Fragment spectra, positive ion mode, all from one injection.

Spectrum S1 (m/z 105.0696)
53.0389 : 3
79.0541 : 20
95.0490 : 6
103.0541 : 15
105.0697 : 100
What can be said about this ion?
The ion is C8H9+. RT = 2.5 min.
Annotated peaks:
- 53.0389 = C4H5+ (C4H4 lost)
- 79.0541 = C6H7+ (C2H2 lost)
- 105.0697 = precursor

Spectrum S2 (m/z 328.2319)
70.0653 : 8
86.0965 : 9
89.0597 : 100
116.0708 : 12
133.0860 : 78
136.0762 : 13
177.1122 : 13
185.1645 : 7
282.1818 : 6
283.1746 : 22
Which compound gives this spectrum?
C14H34NO7+; most likely C14H30O7 as [M+NH4]+. No structure assigned. Class: Organooxygen compounds. RT = 2.8 min.
Annotated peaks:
- 89.0597 = C4H9O2+
- 133.0860 = C6H13O3+
- 177.1122 = C8H17O4+
- 283.1746 = C12H27O7+ (C2H7N lost)
Chance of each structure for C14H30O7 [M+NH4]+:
- 0.48 CCOCCOCCOCCOCCOCCOCCO
- 0.03 CCC(O)COCCOCCOCCOCCOCCO
- 0.49 something else

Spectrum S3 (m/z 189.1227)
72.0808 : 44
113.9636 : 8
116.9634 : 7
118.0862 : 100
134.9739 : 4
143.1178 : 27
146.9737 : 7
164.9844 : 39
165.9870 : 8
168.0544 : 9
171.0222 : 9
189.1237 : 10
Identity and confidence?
C8H17N2O3+; most likely C8H16N2O3 as [M+H]+. No structure assigned. Class: Carboxylic acids and derivatives. RT = 1.6 min.
Annotated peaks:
- 72.0808 = C4H10N+
- 118.0862 = C5H12NO2+ (C3H5NO lost)
- 143.1178 = C7H15N2O+ (CH2O2 lost)
- 189.1237 = precursor

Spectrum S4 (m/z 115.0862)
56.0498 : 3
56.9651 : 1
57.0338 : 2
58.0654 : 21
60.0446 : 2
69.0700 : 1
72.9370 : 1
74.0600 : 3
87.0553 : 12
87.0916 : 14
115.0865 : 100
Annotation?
C5H11N2O+; most likely C5H10N2O as [M+H]+. No structure assigned. RT = 1.5 min.
Annotated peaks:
- 56.0498 = C3H6N+ (C2H5NO lost)
- 57.0338 = C3H5O+ (C2H6N2 lost)
- 58.0654 = C3H8N+ (C2H3NO lost)
- 60.0446 = C2H6NO+ (C3H5N lost)
- 74.0600 = C3H8NO+ (C2H3N lost)
- 87.0553 = C3H7N2O+ (C2H4 lost)
- 87.0916 = C4H11N2+ (CO lost)
- 115.0865 = precursor
Chance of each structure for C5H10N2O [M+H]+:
- 0.39 1,3-Dimethyl-2-imidazolidinone, CN1CCN(C)C1=O
- 0.04 1-methylpiperazin-2-one, CN1CCNCC1=O
- 0.57 something else

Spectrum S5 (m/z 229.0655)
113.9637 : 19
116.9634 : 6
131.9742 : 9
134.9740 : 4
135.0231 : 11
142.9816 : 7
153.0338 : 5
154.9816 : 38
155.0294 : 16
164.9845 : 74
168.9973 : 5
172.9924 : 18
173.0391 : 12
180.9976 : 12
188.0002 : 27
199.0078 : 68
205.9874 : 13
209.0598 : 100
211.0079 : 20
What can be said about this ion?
No confident match or formula. RT = 2.3 min

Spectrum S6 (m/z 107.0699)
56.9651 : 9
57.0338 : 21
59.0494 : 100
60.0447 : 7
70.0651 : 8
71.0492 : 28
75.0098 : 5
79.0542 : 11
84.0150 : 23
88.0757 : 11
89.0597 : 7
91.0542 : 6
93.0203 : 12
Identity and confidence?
C4H11O3+; most likely C4H10O3 as [M+H]+. No structure assigned. Class: Organooxygen compounds. RT = 1.1 min.
Annotated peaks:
- 57.0338 = C3H5O+ (CH6O2 lost)
- 59.0494 = C3H7O+ (CH4O2 lost)
- 71.0492 = C4H7O+ (2 H2O lost)
- 89.0597 = C4H9O2+ (H2O lost)
Chance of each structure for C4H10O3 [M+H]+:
- 0.44 1-Deoxy-threitol, CC(O)C(O)CO
- 0.07 1,2,4-Butanetriol, OCCC(O)CO
- 0.03 2-(hydroxymethyl)propane-1,3-diol, OCC(CO)CO
- 0.46 something else

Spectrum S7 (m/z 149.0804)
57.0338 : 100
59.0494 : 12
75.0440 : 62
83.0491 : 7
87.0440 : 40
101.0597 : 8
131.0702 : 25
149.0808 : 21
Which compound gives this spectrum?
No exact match. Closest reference: Ethylene glycol diglycidyl ether, C(COCC1CO1)OCC1CO1 ([M+H]+ 175.0965), shifted by -26.0157 (-C2H2). Ion C6H13O4+, neutral C6H12O4. Reads as C2H2 fewer. The scaffold is a hypothesis. RT = 1.3 min.
Annotated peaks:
- 57.0338 = C3H5O+ (C3H8O3 lost)
- 59.0494 = C3H7O+ (C3H6O3 lost)
- 75.0440 = C3H7O2+ (C3H6O2 lost)
- 83.0491 = C5H7O+ (CH6O3 lost)
- 87.0440 = C4H7O2+ (C2H6O2 lost)
- 101.0597 = C5H9O2+ (CH4O2 lost)
- 131.0702 = C6H11O3+ (H2O lost)
- 149.0808 = precursor

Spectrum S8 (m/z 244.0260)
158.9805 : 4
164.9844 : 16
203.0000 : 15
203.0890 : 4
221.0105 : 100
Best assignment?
Not annotated. RT = 1.7 min

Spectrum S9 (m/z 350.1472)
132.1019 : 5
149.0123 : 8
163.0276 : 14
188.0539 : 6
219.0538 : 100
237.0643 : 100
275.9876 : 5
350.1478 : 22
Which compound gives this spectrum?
Unassigned. RT = 1.7 min

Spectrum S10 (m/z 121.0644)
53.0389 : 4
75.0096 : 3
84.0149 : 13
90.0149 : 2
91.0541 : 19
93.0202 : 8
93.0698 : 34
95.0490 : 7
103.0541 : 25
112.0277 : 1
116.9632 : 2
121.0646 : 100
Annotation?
The ion is C8H9O+. RT = 1.3 min.
Annotated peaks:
- 53.0389 = C4H5+ (C4H4O lost)
- 91.0541 = C7H7+ (CH2O lost)
- 93.0698 = C7H9+ (CO lost)
- 95.0490 = C6H7O+ (C2H2 lost)
- 103.0541 = C8H7+ (H2O lost)
- 121.0646 = precursor

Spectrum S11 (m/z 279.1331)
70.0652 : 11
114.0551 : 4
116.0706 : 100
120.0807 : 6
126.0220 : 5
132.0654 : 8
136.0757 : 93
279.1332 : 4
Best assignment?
C14H18N2O4, seen as [M+H]+. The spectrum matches tyrosyl-proline, C1CCC(C(=O)O)N1C(=O)C(N)Cc1ccc(O)cc1 (MSI level 2). No standard was run, so an isomer is possible. Class: Organic acids and derivatives > Carboxylic acids and derivatives. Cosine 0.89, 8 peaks. RT = 2.4 min.
Annotated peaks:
- 70.0652 = C4H8N+ pyrrolinium (proline/pyrrolidine immonium)
- 114.0551 = C5H8NO2+
- 116.0706 = C5H10NO2+
- 136.0757 = C8H10NO+ tyrosine immonium
- 279.1332 = precursor

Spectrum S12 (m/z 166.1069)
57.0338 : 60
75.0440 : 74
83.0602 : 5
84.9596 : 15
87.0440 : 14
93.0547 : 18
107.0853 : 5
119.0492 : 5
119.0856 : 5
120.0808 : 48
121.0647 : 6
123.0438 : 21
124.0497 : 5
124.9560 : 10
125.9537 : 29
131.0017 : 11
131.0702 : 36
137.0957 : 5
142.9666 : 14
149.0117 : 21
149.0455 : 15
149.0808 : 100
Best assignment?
The ion is C6H16NO4+. RT = 1.6 min.
Annotated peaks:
- 57.0338 = C3H5O+
- 75.0440 = C3H7O2+ (C3H9NO2 lost)
- 87.0440 = C4H7O2+ (C2H9NO2 lost)
- 93.0547 = C3H9O3+ (C3H7NO lost)
- 131.0702 = C6H11O3+ (H2O + NH3 lost)
- 149.0808 = C6H13O4+ (NH3 lost)

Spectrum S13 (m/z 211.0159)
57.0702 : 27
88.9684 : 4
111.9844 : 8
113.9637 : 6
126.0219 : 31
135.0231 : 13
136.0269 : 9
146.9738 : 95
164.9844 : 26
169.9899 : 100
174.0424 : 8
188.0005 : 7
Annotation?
Unassigned. RT = 2.4 min

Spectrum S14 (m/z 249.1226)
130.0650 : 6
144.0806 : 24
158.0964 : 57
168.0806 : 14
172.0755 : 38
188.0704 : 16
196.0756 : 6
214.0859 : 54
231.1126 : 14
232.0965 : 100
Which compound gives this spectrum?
C13H17N2O3+; most likely C13H16N2O3 as [M+H]+. No structure assigned. RT = 2.7 min.
Annotated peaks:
- 130.0650 = C9H8N+
- 144.0806 = C10H10N+
- 158.0964 = C11H12N+ (C2H5NO3 lost)
- 168.0806 = C12H10N+ (CH7NO3 lost)
- 172.0755 = C11H10NO+ (C2H7NO2 lost)
- 188.0704 = C11H10NO2+ (C2H7NO lost)
- 196.0756 = C13H10NO+ (2 H2O + NH3 lost)
- 214.0859 = C13H12NO2+ (H2O + NH3 lost)
- 231.1126 = C13H15N2O2+ (H2O lost)
- 232.0965 = C13H14NO3+ (NH3 lost)
Chance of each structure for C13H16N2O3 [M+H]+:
- 0.19 2-amino-3-[2-(2-hydroxyethyl)-1H-indol-3-yl]propanoic acid, NC(Cc1c(CCO)[nH]c2ccccc12)C(=O)O
- 0.03 NC(CC12OCCC1Nc1ccccc12)C(=O)O
- 0.03 NC(CC12CCOC1Nc1ccccc12)C(=O)O
- 0.75 something else

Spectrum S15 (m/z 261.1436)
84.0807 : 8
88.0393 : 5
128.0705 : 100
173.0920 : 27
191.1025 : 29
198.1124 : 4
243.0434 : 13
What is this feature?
C11H21N2O5+; most likely C11H20N2O5 as [M+H]+. No structure assigned. Class: Carboxylic acids and derivatives. RT = 1.4 min.
Annotated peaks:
- 84.0807 = C5H10N+
- 88.0393 = C3H6NO2+
- 128.0705 = C6H10NO2+
- 173.0920 = C7H13N2O3+ (C4H8O2 lost)
- 191.1025 = C7H15N2O4+ (C4H6O lost)
- 198.1124 = C10H16NO3+ (CH5NO2 lost)
Chance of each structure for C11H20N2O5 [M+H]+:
- 0.21 CCCC(=O)NC(CCCC(N)C(=O)O)C(=O)O (in silico)
- 0.79 something else

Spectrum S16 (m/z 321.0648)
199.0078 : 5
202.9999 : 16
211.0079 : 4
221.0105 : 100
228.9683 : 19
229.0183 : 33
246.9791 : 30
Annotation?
No confident match or formula. RT = 1.3 min

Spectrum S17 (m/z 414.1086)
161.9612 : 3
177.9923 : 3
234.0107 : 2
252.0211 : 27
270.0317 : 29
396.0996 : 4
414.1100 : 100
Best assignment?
No confident match or formula. RT = 1.8 min

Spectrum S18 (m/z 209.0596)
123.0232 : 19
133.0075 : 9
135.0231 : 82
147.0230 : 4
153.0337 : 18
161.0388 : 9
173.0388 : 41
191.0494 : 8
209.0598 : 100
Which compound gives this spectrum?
No annotation. RT = 2.2 min

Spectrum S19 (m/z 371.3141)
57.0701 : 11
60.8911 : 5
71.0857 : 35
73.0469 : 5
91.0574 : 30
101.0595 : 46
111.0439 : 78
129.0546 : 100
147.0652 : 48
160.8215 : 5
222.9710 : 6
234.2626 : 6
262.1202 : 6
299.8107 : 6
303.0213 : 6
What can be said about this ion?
Formula C22H42O4, ion [M+H]+. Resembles Di(2-ethylhexyl) adipate (CCCCC(CC)COC(=O)CCCCC(=O)OCC(CC)CCCC) but not peak for peak; possibly an isomer. Compound class: Lipids and lipid-like molecules / Fatty Acyls. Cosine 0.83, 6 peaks. RT = 1.2 min.
Annotated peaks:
- 57.0701 = C4H9+
- 71.0857 = C5H11+
- 101.0595 = C5H9O2+
- 111.0439 = C6H7O2+
- 129.0546 = C6H9O3+
- 147.0652 = C6H11O4+

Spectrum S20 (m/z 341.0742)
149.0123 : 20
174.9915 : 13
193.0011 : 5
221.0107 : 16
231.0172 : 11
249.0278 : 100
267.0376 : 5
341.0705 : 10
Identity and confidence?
No annotation. RT = 1.5 min

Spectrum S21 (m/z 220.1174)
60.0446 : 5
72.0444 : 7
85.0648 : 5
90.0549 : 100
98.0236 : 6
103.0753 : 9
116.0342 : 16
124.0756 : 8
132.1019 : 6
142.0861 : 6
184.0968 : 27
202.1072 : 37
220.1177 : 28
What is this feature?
pantothenic acid, C9H17NO5, [M+H]+, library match (level 2). SMILES CC(C)(CO)C(O)C(=O)NCCC(=O)O. (Organic oxygen compounds / Organooxygen compounds). RT = 2.4 min.
Annotated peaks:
- 72.0444 = C3H6NO+
- 85.0648 = C5H9O+
- 90.0549 = C3H8NO2+
- 98.0236 = C4H4NO2+
- 103.0753 = C5H11O2+
- 116.0342 = C4H6NO3+
- 124.0756 = C7H10NO+ (C2H8O4 lost)
- 142.0861 = C7H12NO2+ (C2H6O3 lost)
- 184.0968 = C9H14NO3+ (2 H2O lost)
- 202.1072 = C9H16NO4+ (H2O lost)
- 220.1177 = precursor

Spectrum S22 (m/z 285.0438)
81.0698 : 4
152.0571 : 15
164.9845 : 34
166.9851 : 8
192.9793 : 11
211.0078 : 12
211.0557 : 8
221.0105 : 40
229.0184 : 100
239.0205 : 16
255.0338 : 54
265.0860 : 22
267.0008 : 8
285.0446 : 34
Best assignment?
No annotation. RT = 1.5 min

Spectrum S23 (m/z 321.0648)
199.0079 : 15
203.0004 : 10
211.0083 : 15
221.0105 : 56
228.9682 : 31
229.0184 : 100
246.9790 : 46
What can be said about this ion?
No annotation. RT = 1.6 min

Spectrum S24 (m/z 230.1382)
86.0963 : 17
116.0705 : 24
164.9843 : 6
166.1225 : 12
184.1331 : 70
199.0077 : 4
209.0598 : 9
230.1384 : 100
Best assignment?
C11H20NO4+; most likely C11H19NO4 as [M+H]+. No structure assigned. Class: Carboxylic acids and derivatives. RT = 2.5 min.
Annotated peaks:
- 86.0963 = C5H12N+
- 116.0705 = C5H10NO2+
- 166.1225 = C10H16NO+ (CH2O2 + H2O lost)
- 184.1331 = C10H18NO2+ (CH2O2 lost)
- 230.1384 = precursor
Chance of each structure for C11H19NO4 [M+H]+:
- 0.14 CC(C)CC(C(=O)O)N1CCCC1C(=O)O
- 0.08 O=C(O)CCCC(NC1CCCC1)C(=O)O
- 0.78 something else

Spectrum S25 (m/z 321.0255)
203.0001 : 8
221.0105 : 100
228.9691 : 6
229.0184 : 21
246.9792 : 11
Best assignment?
Not annotated. RT = 1.5 min

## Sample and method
Organism or sample type: Panthera leo
Instrument: Q Exactive
Study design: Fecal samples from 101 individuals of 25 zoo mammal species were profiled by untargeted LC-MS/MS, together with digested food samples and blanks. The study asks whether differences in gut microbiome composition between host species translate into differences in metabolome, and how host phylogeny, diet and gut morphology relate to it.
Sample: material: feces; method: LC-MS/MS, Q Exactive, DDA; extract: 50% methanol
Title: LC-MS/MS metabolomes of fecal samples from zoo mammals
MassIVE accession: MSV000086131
